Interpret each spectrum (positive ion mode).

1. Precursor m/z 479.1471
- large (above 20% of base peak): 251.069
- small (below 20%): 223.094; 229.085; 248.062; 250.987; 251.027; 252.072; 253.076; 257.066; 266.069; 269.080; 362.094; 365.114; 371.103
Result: Composition C28H24NaO6+; not identified further. Likely class: Coumarins and derivatives. It comes off at 3.1 min.
Fragment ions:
m/z 269.080 C16H13O4+

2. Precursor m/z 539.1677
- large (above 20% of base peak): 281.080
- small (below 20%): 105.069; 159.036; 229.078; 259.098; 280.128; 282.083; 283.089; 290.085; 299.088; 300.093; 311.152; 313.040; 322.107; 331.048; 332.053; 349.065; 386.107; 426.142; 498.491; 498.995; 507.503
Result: Composition C30H28NaO8+; not identified further. It comes off at 3.2 min.
Fragment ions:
m/z 299.088 C15H16NaO5+

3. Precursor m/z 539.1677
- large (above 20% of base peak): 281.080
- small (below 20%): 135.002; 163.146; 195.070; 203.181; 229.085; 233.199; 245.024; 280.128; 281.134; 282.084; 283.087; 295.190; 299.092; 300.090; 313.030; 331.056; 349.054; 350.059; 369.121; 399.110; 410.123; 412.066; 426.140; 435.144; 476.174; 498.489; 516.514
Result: Composition C30H28NaO8+; not identified further. It comes off at 3.2 min.
Fragment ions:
m/z 281.080 C17H13O4+
m/z 299.092 C17H15O5+

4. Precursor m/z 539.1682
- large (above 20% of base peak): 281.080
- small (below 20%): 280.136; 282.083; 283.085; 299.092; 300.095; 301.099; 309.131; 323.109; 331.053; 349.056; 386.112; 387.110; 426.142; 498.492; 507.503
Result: Composition C30H28NaO8+; not identified further. It comes off at 3.2 min.
Fragment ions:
m/z 281.080 C17H13O4+
m/z 299.092 C17H15O5+

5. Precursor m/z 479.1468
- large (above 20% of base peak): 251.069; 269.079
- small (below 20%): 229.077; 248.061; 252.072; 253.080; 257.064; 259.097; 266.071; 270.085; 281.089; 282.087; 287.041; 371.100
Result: Composition C28H24NaO6+; not identified further. Likely class: Coumarins and derivatives. It comes off at 3.6 min.

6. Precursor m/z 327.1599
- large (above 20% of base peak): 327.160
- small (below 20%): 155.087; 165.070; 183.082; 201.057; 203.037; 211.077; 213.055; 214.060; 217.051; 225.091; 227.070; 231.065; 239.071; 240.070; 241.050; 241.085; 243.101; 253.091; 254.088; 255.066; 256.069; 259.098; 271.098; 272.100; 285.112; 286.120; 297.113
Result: C20H23O4+; most likely C20H22O4 as [M+H]+. No structure assigned. It comes off at 3.6 min.
Fragment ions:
m/z 165.070 C13H9+ (loss of C7H14O4)
m/z 213.055 C13H9O3+ (loss of C7H14O)
m/z 225.091 C15H13O2+ (loss of C5H10O2)
m/z 227.070 C14H11O3+ (loss of C6H12O)
m/z 231.065 C13H11O4+ (loss of C7H12)
m/z 239.071 C15H11O3+ (loss of C5H12O)
m/z 241.050 C14H9O4+ (loss of C6H14)
m/z 241.085 C15H13O3+ (loss of C5H10O)
m/z 243.101 C15H15O3+ (loss of C5H8O)
m/z 255.066 C15H11O4+ (loss of C5H12)
m/z 271.098 C16H15O4+ (loss of C4H8)
m/z 285.112 C17H17O4+ (loss of C3H6)
m/z 286.120 C17H18O4+•
m/z 297.113 C18H17O4+ (loss of C2H6)
m/z 327.160 C20H23O4+ (precursor)
Structure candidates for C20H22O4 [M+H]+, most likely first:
Dentatin, C=CC(C)(C)c1c2c(c(OC)c3ccc(=O)oc13)C=CC(C)(C)O2, p=29%
C=CC(C)(C)c1c(OC)c2c(c3ccc(=O)oc13)OC(C)(C)C=C2, p=17%
other, p=54%

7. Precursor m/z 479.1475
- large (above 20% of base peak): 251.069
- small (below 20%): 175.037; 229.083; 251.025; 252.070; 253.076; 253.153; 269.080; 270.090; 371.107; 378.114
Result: Composition C28H24NaO6+; not identified further. Likely class: Coumarins and derivatives. It comes off at 3.6 min.

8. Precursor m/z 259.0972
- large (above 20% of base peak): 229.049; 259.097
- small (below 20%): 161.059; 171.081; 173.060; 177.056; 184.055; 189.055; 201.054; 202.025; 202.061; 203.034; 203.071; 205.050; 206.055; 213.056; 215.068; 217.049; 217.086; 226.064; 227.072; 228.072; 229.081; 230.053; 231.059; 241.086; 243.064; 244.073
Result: C15H15O4+; most likely C15H14O4 as [M+H]+. No structure assigned. Likely class: Coumarins and derivatives. It comes off at 3.6 min.
Fragment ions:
m/z 171.081 C12H11O+ (loss of C3H4O3)
m/z 189.055 C11H9O3+ (loss of C4H6O)
m/z 201.054 C12H9O3+ (loss of C3H6O)
m/z 203.034 C11H7O4+ (loss of C4H8)
m/z 205.050 C11H9O4+ (loss of C4H6)
m/z 217.049 C12H9O4+ (loss of C3H6)
m/z 217.086 C13H13O3+ (loss of C2H2O)
m/z 229.049 C13H9O4+ (loss of C2H6)
m/z 243.064 C14H11O4+ (loss of CH4)
m/z 244.073 C14H12O4+•
m/z 259.097 C15H15O4+ (precursor)
Structure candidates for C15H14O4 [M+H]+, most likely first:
Xanthoxyletin, COc1c2c(cc3oc(=O)ccc13)OC(C)(C)C=C2, p=24%
5-Methoxyseselin, COc1cc2c(c3oc(=O)ccc13)C=CC(C)(C)O2, p=7%
other, p=69%

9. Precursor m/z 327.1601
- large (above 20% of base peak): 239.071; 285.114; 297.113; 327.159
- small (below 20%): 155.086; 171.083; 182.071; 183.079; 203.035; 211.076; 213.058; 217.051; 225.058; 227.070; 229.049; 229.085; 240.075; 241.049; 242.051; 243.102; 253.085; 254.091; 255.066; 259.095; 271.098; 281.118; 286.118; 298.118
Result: C20H23O4+; most likely C20H22O4 as [M+H]+. No structure assigned. It comes off at 3.6 min.
Fragment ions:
m/z 183.079 C13H11O+ (loss of C7H12O3)
m/z 211.076 C14H11O2+ (loss of C6H12O2)
m/z 227.070 C14H11O3+ (loss of C6H12O)
m/z 229.049 C13H9O4+ (loss of C7H14)
m/z 229.085 C14H13O3+ (loss of C6H10O)
m/z 239.071 C15H11O3+ (loss of C5H12O)
m/z 241.049 C14H9O4+ (loss of C6H14)
m/z 243.102 C15H15O3+ (loss of C5H8O)
m/z 253.085 C16H13O3+ (loss of C4H10O)
m/z 255.066 C15H11O4+ (loss of C5H12)
m/z 259.095 C15H15O4+ (loss of C5H8)
m/z 281.118 C18H17O3+ (loss of C2H6O)
m/z 297.113 C18H17O4+ (loss of C2H6)
m/z 327.159 C20H23O4+ (precursor)
Structure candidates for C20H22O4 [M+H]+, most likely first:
Dentatin, C=CC(C)(C)c1c2c(c(OC)c3ccc(=O)oc13)C=CC(C)(C)O2, p=29%
C=CC(C)(C)c1c(OC)c2c(c3ccc(=O)oc13)OC(C)(C)C=C2, p=17%
other, p=54%

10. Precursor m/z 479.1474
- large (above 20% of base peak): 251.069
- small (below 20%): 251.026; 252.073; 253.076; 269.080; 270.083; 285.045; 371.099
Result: Composition C28H24NaO6+; not identified further. Likely class: Coumarins and derivatives. It comes off at 3.6 min.
Fragment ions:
m/z 251.069 C16H11O3+
m/z 269.080 C16H13O4+

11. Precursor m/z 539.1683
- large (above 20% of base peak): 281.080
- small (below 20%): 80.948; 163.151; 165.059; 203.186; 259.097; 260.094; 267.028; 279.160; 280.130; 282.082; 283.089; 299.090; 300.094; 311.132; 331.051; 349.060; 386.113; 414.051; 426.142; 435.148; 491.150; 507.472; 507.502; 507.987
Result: Composition C30H28NaO8+; not identified further. It comes off at 3.8 min.

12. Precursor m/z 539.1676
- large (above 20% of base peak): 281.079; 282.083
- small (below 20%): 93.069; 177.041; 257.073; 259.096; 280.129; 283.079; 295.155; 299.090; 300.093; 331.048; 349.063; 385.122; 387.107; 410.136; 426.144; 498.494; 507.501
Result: Composition C30H28NaO8+; not identified further. It comes off at 3.8 min.
Fragment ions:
m/z 299.090 C15H16NaO5+

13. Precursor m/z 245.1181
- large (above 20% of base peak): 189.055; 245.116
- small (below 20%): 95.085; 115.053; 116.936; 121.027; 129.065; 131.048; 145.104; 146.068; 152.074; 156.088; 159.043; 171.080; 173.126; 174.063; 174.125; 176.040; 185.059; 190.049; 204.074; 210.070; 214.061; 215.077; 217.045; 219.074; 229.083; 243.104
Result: C15H17O3+; most likely C15H16O3 as [M+H]+. No structure assigned. Likely class: Coumarins and derivatives. It comes off at 3.8 min.
Fragment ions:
m/z 95.085 C7H11+ (loss of C8H6O3)
m/z 115.053 C9H7+ (loss of C6H10O3)
m/z 131.048 C9H7O+ (loss of C6H10O2)
m/z 171.080 C12H11O+ (loss of C3H6O2)
m/z 185.059 C12H9O2+ (loss of C3H8O)
m/z 189.055 C11H9O3+ (loss of C4H8)
m/z 245.116 C15H17O3+ (precursor)
Structure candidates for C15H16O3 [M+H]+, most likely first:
Osthole, COc1ccc2ccc(=O)oc2c1CC=C(C)C, p=32%
7-methoxy-8-pent-2-enylchromen-2-one, CCC=CCc1c(OC)ccc2ccc(=O)oc12, p=4%
other, p=64%

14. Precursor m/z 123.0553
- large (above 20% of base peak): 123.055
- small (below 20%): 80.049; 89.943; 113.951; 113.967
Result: C6H7N2O+; most likely C6H6N2O as [M+H]+. No structure assigned. It comes off at 4.1 min.
Fragment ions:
m/z 80.049 C5H6N+ (loss of HNCO)
m/z 123.055 C6H7N2O+ (precursor)
Structure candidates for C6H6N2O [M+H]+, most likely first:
Nicotinamide, NC(=O)c1cccnc1, p=32%
Isonicotinamide, NC(=O)c1ccncc1, p=8%
4H-pyrrolo[1,2-e][1,2,5]oxadiazine, C1=NOc2cccn2C1, p=4%
other, p=56%

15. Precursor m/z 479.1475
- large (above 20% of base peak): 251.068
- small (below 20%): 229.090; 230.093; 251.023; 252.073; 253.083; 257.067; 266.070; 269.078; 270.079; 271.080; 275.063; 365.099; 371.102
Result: Composition C28H24NaO6+; not identified further. Likely class: Coumarins and derivatives. It comes off at 4.1 min.
Fragment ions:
m/z 251.068 C14H12NaO3+
m/z 269.078 C14H14NaO4+

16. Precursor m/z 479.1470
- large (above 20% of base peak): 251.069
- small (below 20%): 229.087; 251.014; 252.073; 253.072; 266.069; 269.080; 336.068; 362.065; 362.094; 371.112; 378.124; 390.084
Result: Composition C28H24NaO6+; not identified further. Likely class: Coumarins and derivatives. It comes off at 4.2 min.
Fragment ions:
m/z 269.080 C16H13O4+

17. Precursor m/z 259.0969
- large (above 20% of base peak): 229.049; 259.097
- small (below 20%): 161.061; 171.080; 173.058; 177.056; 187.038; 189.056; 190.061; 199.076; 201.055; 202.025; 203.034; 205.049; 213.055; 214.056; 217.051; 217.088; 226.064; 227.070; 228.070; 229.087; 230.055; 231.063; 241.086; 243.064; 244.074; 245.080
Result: Composition C15H15O4+; not identified further. Likely class: Coumarins and derivatives. It comes off at 4.2 min.
Fragment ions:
m/z 199.076 C13H11O2+ (loss of C2H4O2)
m/z 201.055 C12H9O3+ (loss of C3H6O)
m/z 203.034 C11H7O4+ (loss of C4H8)
m/z 205.049 C11H9O4+ (loss of C4H6)
m/z 213.055 C13H9O3+ (loss of C2H6O)
m/z 227.070 C14H11O3+ (loss of CH4O)
m/z 229.049 C13H9O4+ (loss of C2H6)
m/z 229.087 C14H13O3+ (loss of CH2O)
m/z 243.064 C14H11O4+ (loss of CH4)
m/z 259.097 C15H15O4+ (precursor)

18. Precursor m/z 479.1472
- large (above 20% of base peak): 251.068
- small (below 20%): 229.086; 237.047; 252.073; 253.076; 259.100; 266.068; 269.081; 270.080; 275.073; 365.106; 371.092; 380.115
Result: Composition C28H24NaO6+; not identified further. Likely class: Coumarins and derivatives. It comes off at 4.2 min.
Fragment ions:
m/z 251.068 C14H12NaO3+
m/z 269.081 C16H13O4+

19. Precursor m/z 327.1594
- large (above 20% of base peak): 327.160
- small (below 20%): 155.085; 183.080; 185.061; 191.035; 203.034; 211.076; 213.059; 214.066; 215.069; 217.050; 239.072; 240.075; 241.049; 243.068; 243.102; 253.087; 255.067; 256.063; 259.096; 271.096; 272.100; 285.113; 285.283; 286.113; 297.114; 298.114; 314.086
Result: C20H23O4+; most likely C20H22O4 as [M+H]+. No structure assigned. It comes off at 4.2 min.
Fragment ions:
m/z 155.085 C12H11+ (loss of C8H12O4)
m/z 183.080 C13H11O+ (loss of C7H12O3)
m/z 185.061 C12H9O2+ (loss of C8H14O2)
m/z 203.034 C11H7O4+ (loss of C9H16)
m/z 211.076 C14H11O2+ (loss of C6H12O2)
m/z 215.069 C13H11O3+ (loss of C7H12O)
m/z 217.050 C12H9O4+ (loss of C8H14)
m/z 241.049 C14H9O4+ (loss of C6H14)
m/z 243.102 C15H15O3+ (loss of C5H8O)
m/z 253.087 C16H13O3+ (loss of C4H10O)
m/z 259.096 C15H15O4+ (loss of C5H8)
m/z 271.096 C16H15O4+ (loss of C4H8)
m/z 285.113 C17H17O4+ (loss of C3H6)
m/z 327.160 C20H23O4+ (precursor)
Structure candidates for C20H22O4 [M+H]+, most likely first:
Dentatin, C=CC(C)(C)c1c2c(c(OC)c3ccc(=O)oc13)C=CC(C)(C)O2, p=29%
C=CC(C)(C)c1c(OC)c2c(c3ccc(=O)oc13)OC(C)(C)C=C2, p=17%
other, p=54%

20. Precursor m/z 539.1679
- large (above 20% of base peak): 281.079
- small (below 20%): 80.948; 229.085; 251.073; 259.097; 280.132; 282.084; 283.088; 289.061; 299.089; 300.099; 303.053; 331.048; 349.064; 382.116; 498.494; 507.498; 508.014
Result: Composition C30H28NaO8+; not identified further. It comes off at 4.3 min.
Fragment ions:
m/z 281.079 C15H14NaO4+
m/z 299.089 C15H16NaO5+

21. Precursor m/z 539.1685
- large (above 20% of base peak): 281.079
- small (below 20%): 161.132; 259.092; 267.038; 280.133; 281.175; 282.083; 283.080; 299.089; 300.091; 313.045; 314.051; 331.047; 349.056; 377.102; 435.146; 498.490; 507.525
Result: Composition C30H28NaO8+; not identified further. It comes off at 4.3 min.
Fragment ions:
m/z 281.079 C15H14NaO4+
m/z 299.089 C15H16NaO5+

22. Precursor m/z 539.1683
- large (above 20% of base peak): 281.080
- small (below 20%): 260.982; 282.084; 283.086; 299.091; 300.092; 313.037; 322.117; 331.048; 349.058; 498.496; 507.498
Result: Composition C30H28NaO8+; not identified further. It comes off at 4.4 min.
Fragment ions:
m/z 281.080 C17H13O4+
m/z 299.091 C17H15O5+

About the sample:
Mass spectrometer: maXis 4G
Method: maXis 4G LC-MS
Run type: blank
Title: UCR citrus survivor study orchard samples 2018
